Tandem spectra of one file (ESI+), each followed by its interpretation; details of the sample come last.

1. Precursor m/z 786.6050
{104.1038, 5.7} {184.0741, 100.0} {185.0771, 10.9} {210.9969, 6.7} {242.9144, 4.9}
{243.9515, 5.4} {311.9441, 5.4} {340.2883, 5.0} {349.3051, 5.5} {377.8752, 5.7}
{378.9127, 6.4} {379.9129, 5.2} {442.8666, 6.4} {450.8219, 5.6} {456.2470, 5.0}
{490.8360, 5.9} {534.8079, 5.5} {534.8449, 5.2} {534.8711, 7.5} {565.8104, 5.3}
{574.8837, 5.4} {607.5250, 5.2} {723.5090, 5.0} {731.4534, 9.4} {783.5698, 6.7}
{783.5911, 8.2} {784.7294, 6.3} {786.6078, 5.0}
phosphatidylcholine; PC 36:2; C44H84NO8P; [M+H]+. tR 553 s.
Assigned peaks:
  m/z 786.6078 precursor
  m/z 607.5250 C38H72O3P+ (C6H13NO5 lost)
  m/z 340.2883 C20H38NO3+
  m/z 184.0741 C5H15NO4P+

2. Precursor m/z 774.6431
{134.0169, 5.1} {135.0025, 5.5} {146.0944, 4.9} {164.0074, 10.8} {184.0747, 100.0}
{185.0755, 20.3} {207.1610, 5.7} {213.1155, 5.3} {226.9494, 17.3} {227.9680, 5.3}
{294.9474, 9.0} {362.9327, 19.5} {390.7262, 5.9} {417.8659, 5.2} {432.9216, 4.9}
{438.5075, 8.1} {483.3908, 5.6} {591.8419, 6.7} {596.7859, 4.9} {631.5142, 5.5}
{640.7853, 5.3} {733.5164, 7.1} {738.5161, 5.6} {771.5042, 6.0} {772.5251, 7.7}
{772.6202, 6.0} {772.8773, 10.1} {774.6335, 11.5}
Level 3: PC O-36:1 | C44H88NO7P | [M+H]+. Sum composition; the individual chains are not resolved. tR 555 s.
Assigned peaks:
  m/z 774.6335 precursor
  m/z 438.5075 C30H64N+
  m/z 207.1610 C10H23O4+
  m/z 184.0747 C5H15NO4P+

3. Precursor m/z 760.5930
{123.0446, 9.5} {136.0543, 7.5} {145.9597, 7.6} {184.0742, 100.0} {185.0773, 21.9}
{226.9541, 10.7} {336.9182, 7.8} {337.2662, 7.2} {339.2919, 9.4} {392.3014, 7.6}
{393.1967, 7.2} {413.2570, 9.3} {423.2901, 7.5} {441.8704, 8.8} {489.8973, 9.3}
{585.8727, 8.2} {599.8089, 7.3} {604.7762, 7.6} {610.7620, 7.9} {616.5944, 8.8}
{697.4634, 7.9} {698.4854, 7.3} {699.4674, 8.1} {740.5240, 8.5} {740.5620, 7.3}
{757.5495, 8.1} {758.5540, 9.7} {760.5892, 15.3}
Level 3: PC 34:1 | C42H82NO8P | [M+H]+. tR 560 s.
Assigned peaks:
  m/z 760.5892 precursor
  m/z 423.2901 C21H44O6P+
  m/z 339.2919 C21H39O3+
  m/z 184.0742 C5H15NO4P+
  m/z 123.0446 C7H7O2+

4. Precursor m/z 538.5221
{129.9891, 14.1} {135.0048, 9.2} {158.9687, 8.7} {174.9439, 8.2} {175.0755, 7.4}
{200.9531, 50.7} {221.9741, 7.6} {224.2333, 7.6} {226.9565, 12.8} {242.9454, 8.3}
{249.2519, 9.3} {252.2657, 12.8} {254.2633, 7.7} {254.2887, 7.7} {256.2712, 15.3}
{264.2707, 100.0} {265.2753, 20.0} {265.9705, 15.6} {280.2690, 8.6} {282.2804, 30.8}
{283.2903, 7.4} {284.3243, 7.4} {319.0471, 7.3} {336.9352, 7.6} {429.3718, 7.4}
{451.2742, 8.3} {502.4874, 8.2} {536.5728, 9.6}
Lipid: Cer 18:1;O2/16:0 (C34H67NO3, [M+H]+). tR 663 s.
Assigned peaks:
  m/z 282.2804 C18H36NO+
  m/z 264.2707 C18H34N+

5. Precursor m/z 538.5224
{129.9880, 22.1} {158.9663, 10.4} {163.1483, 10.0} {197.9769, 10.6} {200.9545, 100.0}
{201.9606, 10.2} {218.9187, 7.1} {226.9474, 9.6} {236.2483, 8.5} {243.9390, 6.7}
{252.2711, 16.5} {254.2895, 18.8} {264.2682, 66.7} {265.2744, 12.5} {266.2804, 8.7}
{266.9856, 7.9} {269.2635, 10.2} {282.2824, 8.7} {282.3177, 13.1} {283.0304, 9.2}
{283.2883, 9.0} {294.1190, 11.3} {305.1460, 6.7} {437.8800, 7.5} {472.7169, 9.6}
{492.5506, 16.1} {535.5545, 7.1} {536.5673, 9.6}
Level 3: Cer 18:1;O2/16:0 | C34H67NO3 | [M+H]+. tR 665 s.
Assigned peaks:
  m/z 282.3177 C19H40N+
  m/z 252.2711 C17H34N+
  m/z 163.1483 C12H19+

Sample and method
Source: Homo sapiens
MS platform: maXis
Preparation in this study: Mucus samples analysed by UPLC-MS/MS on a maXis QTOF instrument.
Sample: material: sinus mucus
Dataset: CF sinusitis samples
